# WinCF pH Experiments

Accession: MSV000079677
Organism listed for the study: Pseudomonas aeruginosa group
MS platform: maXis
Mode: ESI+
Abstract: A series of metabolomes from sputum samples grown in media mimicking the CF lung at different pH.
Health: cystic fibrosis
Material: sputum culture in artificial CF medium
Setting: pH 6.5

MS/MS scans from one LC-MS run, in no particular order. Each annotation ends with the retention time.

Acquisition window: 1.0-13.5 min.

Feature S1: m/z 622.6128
264.2669 : 100 = C18H34N+
265.2719 : 30
282.2769 : 29 = C18H36NO+
252.2701 : 14
604.6038 : 12 = C40H78NO2+ (loss of H2O)
253.2694 : 9
254.2859 : 8
620.5990 : 8
619.6080 : 6
266.2676 : 6
585.9861 : 6
262.1263 : 5
574.5965 : 5
153.1559 : 5
123.1126 : 5
264.1771 : 5
619.6628 : 5
207.0951 : 5
211.1984 : 5
270.3117 : 5
589.3641 : 5
191.1852 : 5
Feature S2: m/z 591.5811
264.2686 : 100 = C18H34N+
327.3352 : 50 = C20H43N2O+
310.3091 : 36 = C20H40NO+
282.2800 : 31 = C18H36NO+
325.3222 : 25 = C20H41N2O+
308.2972 : 21
252.2654 : 18
328.3376 : 16
591.5789 : 14 = C38H75N2O2+ precursor
531.4545 : 14
589.4409 : 14
309.3216 : 13
299.3101 : 13
280.3024 : 12
283.2789 : 12
265.2707 : 12
312.3302 : 11
236.2364 : 11 = C16H30N+
267.1704 : 10
292.2944 : 10
307.3119 : 10 = C20H39N2+
261.2136 : 9
Feature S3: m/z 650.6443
264.2693 : 100 = C18H34N+
265.2716 : 24
282.2776 : 20 = C18H36NO+
252.2659 : 13
648.5632 : 13
355.2815 : 11
262.2519 : 9 = C18H32N+
124.0847 : 9
192.1408 : 8
265.3199 : 7
227.0613 : 7
589.4727 : 7
438.5152 : 7
245.2267 : 6 = C18H29+
614.6398 : 6
650.6389 : 6 = C42H84NO3+ precursor
258.2785 : 6 = C16H36NO+
353.2862 : 6
296.0942 : 6
483.5329 : 6
250.2527 : 6 = C17H32N+
335.2197 : 6
Feature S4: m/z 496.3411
184.0730 : 100 = C5H15NO4P+
185.0762 : 20
314.8376 : 16
104.1046 : 15
310.9068 : 14
163.0728 : 12
480.3667 : 12
145.0525 : 12 = C9H7NO+•
110.0747 : 12
156.0180 : 11
179.1877 : 11
401.1726 : 11
124.9991 : 10 = C2H6O4P+
282.2835 : 10
320.2713 : 10
194.9861 : 10
313.2032 : 10
373.2494 : 10
494.5775 : 10
336.9499 : 10
341.9782 : 10
314.3194 : 9
Feature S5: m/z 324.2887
264.2679 : 100 = C18H34N+ (loss of C2H4O2)
252.2653 : 14
265.2703 : 12
163.1032 : 8
282.2791 : 7 = C18H36NO+ (loss of C2H2O)
110.0913 : 7
186.2159 : 7
109.1049 : 7
107.0941 : 7
94.8712 : 6
165.1327 : 6
121.0986 : 6
46.0470 : 6
95.0863 : 6 = C7H11+
158.9915 : 6
150.1185 : 6
98.0533 : 6
167.0360 : 6
266.2755 : 6
186.1047 : 6
119.0859 : 5 = C9H11+
122.0915 : 5
Feature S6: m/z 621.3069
509.1827 : 100 = C25H35O7P2+ (loss of C8H16)
279.1144 : 61 = C15H20O3P+
223.0511 : 47 = C11H12O3P+
453.1207 : 39 = C21H27O7P2+ (loss of C12H24)
271.2055 : 35 = C19H27O+
335.1755 : 25
215.1395 : 22
241.0581 : 17
510.1849 : 16
621.2997 : 15
193.0420 : 14
264.2644 : 14
336.1774 : 11
565.2397 : 10
280.1167 : 9
454.1211 : 8
231.0798 : 8 = C17H11O+
509.2489 : 8
243.1693 : 7
455.1227 : 7
165.1654 : 6
213.1618 : 6
Feature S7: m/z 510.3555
369.3339 : 100 = C23H45O3+ (loss of C2H8NO4P)
370.3375 : 20
339.3362 : 15
371.3405 : 12
338.3385 : 11
173.0194 : 9
155.0065 : 8
123.0157 : 7
139.1103 : 6
174.0233 : 5
163.0168 : 5
366.1288 : 5
257.2385 : 5
217.0864 : 5 = C13H13O3+
313.3045 : 5
164.9335 : 5
334.2149 : 5 = C16H33NO4P+ (loss of C9H20O3)
369.2162 : 5
210.0722 : 5
296.2961 : 5 = C19H38NO+
151.9922 : 5
210.1817 : 5
Feature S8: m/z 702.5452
184.0744 : 100 = C12H10NO+
339.2894 : 95 = C21H39O3+
166.0974 : 20
280.2698 : 19
124.0894 : 14
562.5162 : 14 = C36H68NO3+ (loss of C3H9O4P)
148.0947 : 13
133.1027 : 13
564.5353 : 13 = C36H70NO3+ (loss of C3H7O4P)
135.1192 : 12
229.1539 : 12
338.8801 : 12
105.0779 : 12
124.1231 : 11
285.2669 : 11
297.2481 : 11
199.1302 : 11
340.2987 : 11 = C24H38N+
364.2616 : 11
624.4447 : 11
150.1019 : 11
167.0905 : 11

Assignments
S1 (622.6128): Cer 18:1;O2/22:0, C40H79NO3, [M+H]+; ceramide by its class-specific fragments. It comes off at 781 s.
S2 (591.5811): Ion formula C38H75N2O2+; adduct and structure open. (p = 0.91). It comes off at 608 s.
Chance of each structure for C38H74N2O2 [M+H]+: 0.29 N-[2-[[(Z)-octadec-9-enoyl]amino]ethyl]octadecanamide, CCCCCCCCC=CCCCCCCCC(=O)NCCNC(=O)CCCCCCCCCCCCCCCCC; 0.03 CCCCCCCCCCCCCC=CC(O)C(CN1CCCC1)NC(=O)CCCCCCCCCCCCCCC; 0.68 other
S3 (650.6443): [M+H]+ of Cer 18:1;O2/24:0, C42H83NO3 (rule-based lipid annotation). It comes off at 623 s.
S4 (496.3411): Ion formula C24H51NO7P+; adduct and structure open. Class: Glycerophospholipids. (p = 0.97). It comes off at 367 s.
S5 (324.2887): Ion formula C20H38NO2+; adduct and structure open. (p = 0.96). It comes off at 404 s.
S6 (621.3069): Ion C33H51O7P2+, likely [M+H]+ of C33H50O7P2; structure open. Class: Benzene and substituted derivatives. It comes off at 541 s.
Chance of each structure for C33H50O7P2 [M+H]+: 0.30 CC(C)(C)c1ccc(OP2OCC3(CO2)COP(=O)(Oc2ccc(C(C)(C)C)cc2C(C)(C)C)OC3)c(C(C)(C)C)c1; 0.04 CC(C)(C)c1ccc(OP2(=O)OCC3(CO2)COP(=O)(c2ccc(C(C)(C)C)cc2C(C)(C)C)OC3)c(C(C)(C)C)c1 (in silico); 0.66 other
S7 (510.3555): [M+H]+ of LPE 20:0, C25H52NO7P (rule-based lipid annotation). Branching and the place of the chain on the backbone are not determined. It comes off at 448 s.
S8 (702.5452): Best ion formula, uncertain: C39H77NO7P+. It comes off at 581 s.
